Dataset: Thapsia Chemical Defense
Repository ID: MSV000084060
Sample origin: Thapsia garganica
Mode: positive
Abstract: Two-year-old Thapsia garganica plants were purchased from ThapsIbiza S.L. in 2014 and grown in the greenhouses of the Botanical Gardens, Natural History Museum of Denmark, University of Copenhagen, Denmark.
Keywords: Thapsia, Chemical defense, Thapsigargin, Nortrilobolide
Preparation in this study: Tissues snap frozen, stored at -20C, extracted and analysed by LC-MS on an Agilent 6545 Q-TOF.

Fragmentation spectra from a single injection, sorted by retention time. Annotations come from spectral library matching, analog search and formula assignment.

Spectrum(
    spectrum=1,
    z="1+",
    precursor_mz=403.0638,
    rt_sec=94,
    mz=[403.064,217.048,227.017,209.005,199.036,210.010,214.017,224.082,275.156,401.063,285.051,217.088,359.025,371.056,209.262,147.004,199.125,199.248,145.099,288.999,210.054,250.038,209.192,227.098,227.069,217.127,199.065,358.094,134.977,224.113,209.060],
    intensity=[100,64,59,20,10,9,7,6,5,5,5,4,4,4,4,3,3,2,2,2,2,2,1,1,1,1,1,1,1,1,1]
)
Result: Likely formula C17H16O10 ([M+Na]+, ion C17H16NaO10+). (p = 0.94).
Assigned peaks: 147.004: C6H4NaO3+; 199.036: C10H8NaO3+; 209.005: C7H6NaO6+; 403.064: C17H16NaO10+ precursor

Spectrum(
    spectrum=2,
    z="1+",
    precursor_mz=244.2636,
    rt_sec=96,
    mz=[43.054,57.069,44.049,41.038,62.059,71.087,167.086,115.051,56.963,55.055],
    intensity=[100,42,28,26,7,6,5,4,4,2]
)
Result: Likely formula C15H33NO ([M+H]+, ion C15H34NO+). (p = 0.97).
Assigned peaks: 41.038: C3H5+; 43.054: C3H7+; 44.049: C2H6N+; 57.069: C4H9+; 62.059: C2H8NO+
Possible structures for C15H33NO [M+H]+ (probability): 2-(tridecan-2-ylamino)ethanol, CCCCCCCCCCCC(C)NCCO: 45%; 2-tridecoxyethanamine, CCCCCCCCCCCCCOCCN: 5%; not listed: 50%

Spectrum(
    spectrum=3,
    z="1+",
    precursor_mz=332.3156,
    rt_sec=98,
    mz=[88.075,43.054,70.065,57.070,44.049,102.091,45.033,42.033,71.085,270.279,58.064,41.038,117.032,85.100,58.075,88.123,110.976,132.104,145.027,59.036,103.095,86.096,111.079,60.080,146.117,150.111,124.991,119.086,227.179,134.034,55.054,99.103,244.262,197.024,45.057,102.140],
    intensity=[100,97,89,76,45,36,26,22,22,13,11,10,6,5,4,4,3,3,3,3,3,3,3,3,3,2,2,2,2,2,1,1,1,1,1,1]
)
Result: Ion formula C19H42NO3+; adduct and structure open. Class: Organonitrogen compounds. (p = 1.00).
Assigned peaks: 41.038: C3H5+; 42.033: C2H4N+; 43.054: C3H7+; 44.049: C2H6N+; 45.033: C2H5O+; 57.070: C4H9+; 58.064: C3H8N+; 70.065: C4H8N+; 71.085: C5H11+; 85.100: C6H13+; 88.075: C4H10NO+; 102.091: C5H12NO+; 270.279: C17H36NO+ loss of C2H6O2
Possible structures (probability): tris(2-hydroxyethyl)-tridecylazanium, CCCCCCCCCCCCC[N+](CCO)(CCO)CCO as [M]+: 30%; 2-[3-dodecoxypropyl(2-hydroxyethyl)amino]ethanol, CCCCCCCCCCCCOCCCN(CCO)CCO as [M+H]+: 8%; not listed: 62%

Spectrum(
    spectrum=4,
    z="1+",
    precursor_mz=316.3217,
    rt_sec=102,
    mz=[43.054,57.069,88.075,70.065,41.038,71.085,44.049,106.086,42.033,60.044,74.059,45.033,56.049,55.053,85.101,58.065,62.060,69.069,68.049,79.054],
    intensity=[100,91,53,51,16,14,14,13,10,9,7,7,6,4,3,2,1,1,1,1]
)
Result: Likely formula C19H41NO2 ([M+H]+, ion C19H42NO2+). Class: Organonitrogen compounds. (p = 0.94).
Assigned peaks: 41.038: C3H5+; 42.033: C2H4N+; 43.054: C3H7+; 44.049: C2H6N+; 45.033: C2H5O+; 56.049: C3H6N+; 57.069: C4H9+; 60.044: C2H6NO+; 70.065: C4H8N+; 71.085: C5H11+; 74.059: C3H8NO+; 88.075: C4H10NO+; 106.086: C4H12NO2+
Possible structures for C19H41NO2 [M+H]+ (probability): 2-[2-hydroxyethyl(pentadecyl)amino]ethanol, CCCCCCCCCCCCCCCN(CCO)CCO: 44%; 2-[2-hydroxyethyl(13-methyltetradecyl)amino]ethanol, CC(C)CCCCCCCCCCCCN(CCO)CCO: 4%; not listed: 52%

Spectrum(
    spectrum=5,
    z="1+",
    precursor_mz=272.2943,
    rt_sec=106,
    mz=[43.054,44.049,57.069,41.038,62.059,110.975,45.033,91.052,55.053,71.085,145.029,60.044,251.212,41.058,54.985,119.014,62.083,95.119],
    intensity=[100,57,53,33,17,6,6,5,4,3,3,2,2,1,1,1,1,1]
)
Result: Likely formula C17H37NO ([M+H]+, ion C17H38NO+). (p = 0.91).
Assigned peaks: 41.038: C3H5+; 43.054: C3H7+; 44.049: C2H6N+; 45.033: C2H5O+; 57.069: C4H9+; 62.059: C2H8NO+
Possible structures for C17H37NO [M+H]+ (probability): CCCCCCCCCCCCCC(C)NCCO (in silico): 10%; not listed: 90%

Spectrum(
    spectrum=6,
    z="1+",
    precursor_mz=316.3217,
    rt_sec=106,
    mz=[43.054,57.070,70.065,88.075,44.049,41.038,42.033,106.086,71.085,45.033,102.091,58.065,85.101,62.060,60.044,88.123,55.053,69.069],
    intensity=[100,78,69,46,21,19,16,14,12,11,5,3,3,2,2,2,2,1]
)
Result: Likely formula C19H41NO2 ([M+H]+, ion C19H42NO2+). Class: Organonitrogen compounds. (p = 0.94).
Assigned peaks: 41.038: C3H5+; 42.033: C2H4N+; 43.054: C3H7+; 44.049: C2H6N+; 45.033: C2H5O+; 57.070: C4H9+; 70.065: C4H8N+; 71.085: C5H11+; 88.075: C4H10NO+; 102.091: C5H12NO+; 106.086: C4H12NO2+
Possible structures for C19H41NO2 [M+H]+ (probability): 2-[2-hydroxyethyl(pentadecyl)amino]ethanol, CCCCCCCCCCCCCCCN(CCO)CCO: 44%; 2-[2-hydroxyethyl(13-methyltetradecyl)amino]ethanol, CC(C)CCCCCCCCCCCCN(CCO)CCO: 4%; not listed: 52%

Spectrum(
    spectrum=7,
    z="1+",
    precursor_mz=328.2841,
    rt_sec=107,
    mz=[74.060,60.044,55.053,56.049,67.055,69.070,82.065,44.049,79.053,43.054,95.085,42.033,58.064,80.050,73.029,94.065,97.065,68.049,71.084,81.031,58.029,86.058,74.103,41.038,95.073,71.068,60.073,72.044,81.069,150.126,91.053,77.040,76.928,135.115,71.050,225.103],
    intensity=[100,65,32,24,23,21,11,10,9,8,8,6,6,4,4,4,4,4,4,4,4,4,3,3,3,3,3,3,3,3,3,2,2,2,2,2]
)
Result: Likely formula C19H37NO3 ([M+H]+, ion C19H38NO3+). (p = 0.95).
Assigned peaks: 42.033: C2H4N+; 43.054: C3H7+; 44.049: C2H6N+; 55.053: C4H7+; 56.049: C3H6N+; 58.064: C3H8N+; 60.044: C2H6NO+; 67.055: C5H7+; 68.049: C4H6N+; 69.070: C5H9+; 73.029: C3H5O2+; 74.060: C3H8NO+; 79.053: C6H7+; 80.050: C5H6N+; 82.065: C5H8N+; 94.065: C6H8N+; 95.085: C7H11+; 97.065: C6H9O+

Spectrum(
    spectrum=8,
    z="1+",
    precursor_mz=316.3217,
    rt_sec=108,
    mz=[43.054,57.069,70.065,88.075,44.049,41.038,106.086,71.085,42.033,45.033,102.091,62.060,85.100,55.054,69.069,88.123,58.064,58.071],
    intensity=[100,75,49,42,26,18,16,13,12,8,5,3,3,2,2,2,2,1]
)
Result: Likely formula C19H41NO2 ([M+H]+, ion C19H42NO2+). Class: Organonitrogen compounds. (p = 0.94).
Assigned peaks: 41.038: C3H5+; 42.033: C2H4N+; 43.054: C3H7+; 44.049: C2H6N+; 45.033: C2H5O+; 57.069: C4H9+; 70.065: C4H8N+; 71.085: C5H11+; 88.075: C4H10NO+; 102.091: C5H12NO+; 106.086: C4H12NO2+
Possible structures for C19H41NO2 [M+H]+ (probability): 2-[2-hydroxyethyl(pentadecyl)amino]ethanol, CCCCCCCCCCCCCCCN(CCO)CCO: 44%; 2-[2-hydroxyethyl(13-methyltetradecyl)amino]ethanol, CC(C)CCCCCCCCCCCCN(CCO)CCO: 4%; not listed: 52%

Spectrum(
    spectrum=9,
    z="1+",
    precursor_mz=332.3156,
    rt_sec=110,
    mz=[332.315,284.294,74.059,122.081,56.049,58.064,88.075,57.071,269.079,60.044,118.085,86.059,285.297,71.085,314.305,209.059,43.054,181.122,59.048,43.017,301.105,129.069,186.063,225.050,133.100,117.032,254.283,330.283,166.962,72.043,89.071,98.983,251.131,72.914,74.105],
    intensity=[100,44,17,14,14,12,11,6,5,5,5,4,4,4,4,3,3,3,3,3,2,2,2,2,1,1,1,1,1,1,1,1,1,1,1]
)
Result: Ion formula C19H42NO3+; adduct and structure open. Class: Organonitrogen compounds. (p = 0.94).
Assigned peaks: 43.017: C2H3O+; 43.054: C3H7+; 56.049: C3H6N+; 57.071: C4H9+; 58.064: C3H8N+; 59.048: C3H7O+; 60.044: C2H6NO+; 71.085: C5H11+; 74.059: C3H8NO+; 86.059: C4H8NO+; 88.075: C4H10NO+; 118.085: C5H12NO2+; 122.081: C4H12NO3+; 284.294: C18H38NO+ loss of CH4O2; 314.305: C19H40NO2+ loss of H2O; 332.315: C19H42NO3+ precursor

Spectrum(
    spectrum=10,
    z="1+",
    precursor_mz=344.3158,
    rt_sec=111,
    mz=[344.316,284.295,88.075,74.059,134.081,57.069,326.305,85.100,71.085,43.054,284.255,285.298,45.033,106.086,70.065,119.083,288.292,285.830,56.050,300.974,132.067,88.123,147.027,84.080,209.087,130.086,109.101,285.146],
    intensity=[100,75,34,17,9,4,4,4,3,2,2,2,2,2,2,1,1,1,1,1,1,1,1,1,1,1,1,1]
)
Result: Likely formula C20H41NO3 ([M+H]+, ion C20H42NO3+). (p = 0.92).
Assigned peaks: 57.069: C4H9+; 71.085: C5H11+; 74.059: C3H8NO+; 85.100: C6H13+; 88.075: C4H10NO+; 134.081: C5H12NO3+; 284.295: C18H38NO+ loss of C2H4O2; 326.305: C20H40NO2+ loss of H2O; 344.316: C20H42NO3+ precursor

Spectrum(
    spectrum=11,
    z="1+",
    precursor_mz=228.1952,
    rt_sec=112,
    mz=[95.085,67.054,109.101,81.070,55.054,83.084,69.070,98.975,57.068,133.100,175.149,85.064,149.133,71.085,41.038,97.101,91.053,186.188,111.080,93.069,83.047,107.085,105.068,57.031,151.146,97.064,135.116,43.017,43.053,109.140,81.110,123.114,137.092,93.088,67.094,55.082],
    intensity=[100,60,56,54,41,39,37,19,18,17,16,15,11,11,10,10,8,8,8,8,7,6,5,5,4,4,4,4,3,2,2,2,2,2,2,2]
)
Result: Ion formula C13H26NO2+; adduct and structure open. (p = 1.00).
Assigned peaks: 41.038: C3H5+; 55.054: C4H7+; 67.054: C5H7+; 69.070: C5H9+; 71.085: C5H11+; 81.070: C6H9+; 83.084: C6H11+; 85.064: C5H9O+; 91.053: C7H7+; 93.069: C7H9+; 95.085: C7H11+; 97.064: C6H9O+; 97.101: C7H13+; 107.085: C8H11+; 109.101: C8H13+; 111.080: C7H11O+; 133.100: C10H13+ loss of C3H13NO2; 149.133: C11H17+ loss of C2H9NO2; 175.149: C13H19+ loss of 2 H2O + NH3

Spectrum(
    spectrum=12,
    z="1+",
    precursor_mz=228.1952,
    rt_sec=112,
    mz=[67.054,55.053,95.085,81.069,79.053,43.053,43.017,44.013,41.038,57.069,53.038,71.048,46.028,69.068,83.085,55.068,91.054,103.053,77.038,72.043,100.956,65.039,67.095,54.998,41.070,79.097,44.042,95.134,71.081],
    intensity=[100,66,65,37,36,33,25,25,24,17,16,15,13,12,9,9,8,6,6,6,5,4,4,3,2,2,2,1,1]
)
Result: Likely formula C13H25NO2 ([M+H]+, ion C13H26NO2+). (p = 0.98).
Assigned peaks: 41.038: C3H5+; 43.017: C2H3O+; 43.053: C3H7+; 44.013: CH2NO+; 46.028: CH4NO+; 53.038: C4H5+; 55.053: C4H7+; 57.069: C4H9+; 65.039: C5H5+; 67.054: C5H7+; 71.048: C4H7O+; 77.038: C6H5+; 79.053: C6H7+; 81.069: C6H9+; 83.085: C6H11+; 91.054: C7H7+; 95.085: C7H11+; 103.053: C8H7+

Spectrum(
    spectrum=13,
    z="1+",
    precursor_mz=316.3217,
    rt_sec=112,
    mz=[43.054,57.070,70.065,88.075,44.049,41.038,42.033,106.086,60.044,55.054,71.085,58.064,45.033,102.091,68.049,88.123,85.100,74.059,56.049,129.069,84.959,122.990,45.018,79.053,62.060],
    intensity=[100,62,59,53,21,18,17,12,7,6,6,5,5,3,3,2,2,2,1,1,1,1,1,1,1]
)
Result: Likely formula C19H41NO2 ([M+H]+, ion C19H42NO2+). Class: Organonitrogen compounds. (p = 0.94).
Assigned peaks: 41.038: C3H5+; 42.033: C2H4N+; 43.054: C3H7+; 44.049: C2H6N+; 45.033: C2H5O+; 55.054: C4H7+; 57.070: C4H9+; 58.064: C3H8N+; 60.044: C2H6NO+; 70.065: C4H8N+; 71.085: C5H11+; 88.075: C4H10NO+; 106.086: C4H12NO2+
Possible structures for C19H41NO2 [M+H]+ (probability): 2-[2-hydroxyethyl(pentadecyl)amino]ethanol, CCCCCCCCCCCCCCCN(CCO)CCO: 44%; 2-[2-hydroxyethyl(13-methyltetradecyl)amino]ethanol, CC(C)CCCCCCCCCCCCN(CCO)CCO: 4%; not listed: 52%

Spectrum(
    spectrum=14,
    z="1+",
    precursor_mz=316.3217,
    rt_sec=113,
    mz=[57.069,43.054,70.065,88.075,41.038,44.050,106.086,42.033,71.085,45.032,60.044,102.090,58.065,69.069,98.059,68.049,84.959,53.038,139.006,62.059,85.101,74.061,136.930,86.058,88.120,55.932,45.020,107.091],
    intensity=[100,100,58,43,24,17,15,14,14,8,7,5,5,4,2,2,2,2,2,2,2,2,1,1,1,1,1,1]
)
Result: Likely formula C19H41NO2 ([M+H]+, ion C19H42NO2+). Class: Organonitrogen compounds. (p = 0.94).
Assigned peaks: 41.038: C3H5+; 42.033: C2H4N+; 43.054: C3H7+; 44.050: C2H6N+; 45.032: C2H5O+; 57.069: C4H9+; 58.065: C3H8N+; 60.044: C2H6NO+; 69.069: C5H9+; 70.065: C4H8N+; 71.085: C5H11+; 88.075: C4H10NO+; 102.090: C5H12NO+; 106.086: C4H12NO2+
Possible structures for C19H41NO2 [M+H]+ (probability): 2-[2-hydroxyethyl(pentadecyl)amino]ethanol, CCCCCCCCCCCCCCCN(CCO)CCO: 44%; 2-[2-hydroxyethyl(13-methyltetradecyl)amino]ethanol, CC(C)CCCCCCCCCCCCN(CCO)CCO: 4%; not listed: 52%

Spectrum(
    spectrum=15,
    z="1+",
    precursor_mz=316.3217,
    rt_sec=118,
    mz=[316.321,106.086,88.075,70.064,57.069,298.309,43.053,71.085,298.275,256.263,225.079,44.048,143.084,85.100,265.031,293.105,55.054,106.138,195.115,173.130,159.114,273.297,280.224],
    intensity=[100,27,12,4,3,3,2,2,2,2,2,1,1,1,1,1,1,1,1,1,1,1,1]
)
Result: Ion formula C19H42NO2+; adduct and structure open. (p = 1.00).
Assigned peaks: 43.053: C3H7+; 57.069: C4H9+; 71.085: C5H11+; 85.100: C6H13+; 256.263: C16H34NO+ loss of C3H8O; 298.309: C19H40NO+ loss of H2O; 316.321: C19H42NO2+ precursor

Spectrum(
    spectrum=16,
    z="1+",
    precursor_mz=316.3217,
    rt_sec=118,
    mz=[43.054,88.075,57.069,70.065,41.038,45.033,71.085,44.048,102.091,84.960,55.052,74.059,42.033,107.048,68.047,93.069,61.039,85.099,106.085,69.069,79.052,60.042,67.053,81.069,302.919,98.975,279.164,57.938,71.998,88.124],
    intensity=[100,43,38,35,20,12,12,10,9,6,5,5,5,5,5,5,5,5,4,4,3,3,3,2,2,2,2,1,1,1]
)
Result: Likely formula C19H41NO2 ([M+H]+, ion C19H42NO2+). Class: Organonitrogen compounds. (p = 0.93).
Assigned peaks: 41.038: C3H5+; 42.033: C2H4N+; 43.054: C3H7+; 44.048: C2H6N+; 45.033: C2H5O+; 57.069: C4H9+; 70.065: C4H8N+; 71.085: C5H11+; 74.059: C3H8NO+; 88.075: C4H10NO+; 93.069: C7H9+; 102.091: C5H12NO+; 106.085: C4H12NO2+
Possible structures for C19H41NO2 [M+H]+ (probability): 2-[2-hydroxyethyl(pentadecyl)amino]ethanol, CCCCCCCCCCCCCCCN(CCO)CCO: 44%; 2-[2-hydroxyethyl(13-methyltetradecyl)amino]ethanol, CC(C)CCCCCCCCCCCCN(CCO)CCO: 4%; not listed: 52%

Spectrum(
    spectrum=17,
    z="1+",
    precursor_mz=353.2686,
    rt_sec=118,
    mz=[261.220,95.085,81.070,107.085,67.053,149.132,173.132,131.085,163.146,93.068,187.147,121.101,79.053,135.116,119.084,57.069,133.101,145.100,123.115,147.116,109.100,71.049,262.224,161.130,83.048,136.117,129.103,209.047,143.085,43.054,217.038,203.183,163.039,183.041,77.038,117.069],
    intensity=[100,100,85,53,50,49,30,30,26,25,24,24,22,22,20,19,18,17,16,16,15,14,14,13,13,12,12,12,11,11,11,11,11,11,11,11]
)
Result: [M+H]+ of C21H36O4. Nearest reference: MG 18:3; the fit is partial. Double-bond position and branching are not determined. (monoacylglycerol).
Assigned peaks: 57.069: C4H9+; 67.053: C5H7+; 71.049: C4H7O+; 79.053: C6H7+; 81.070: C6H9+; 93.068: C7H9+; 95.085: C7H11+; 107.085: C8H11+; 109.100: C8H13+; 117.069: C9H9+; 119.084: C9H11+; 121.101: C9H13+; 131.085: C10H11+; 133.101: C10H13+; 135.116: C10H15+; 145.100: C11H13+; 147.116: C11H15+; 149.132: C11H17+; 173.132: C13H17+; 187.147: C14H19+; 261.220: C18H29O+ loss of C3H8O3

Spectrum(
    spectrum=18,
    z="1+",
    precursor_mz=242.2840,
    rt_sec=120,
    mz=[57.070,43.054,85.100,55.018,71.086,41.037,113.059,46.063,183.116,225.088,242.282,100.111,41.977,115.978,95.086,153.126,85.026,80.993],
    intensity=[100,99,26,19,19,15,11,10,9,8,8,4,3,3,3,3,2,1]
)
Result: Ion formula C16H36N+; adduct and structure open. Class: Organonitrogen compounds. (p = 1.00).
Assigned peaks: 41.037: C3H5+; 43.054: C3H7+; 57.070: C4H9+; 71.086: C5H11+; 85.100: C6H13+; 242.282: C16H36N+ precursor
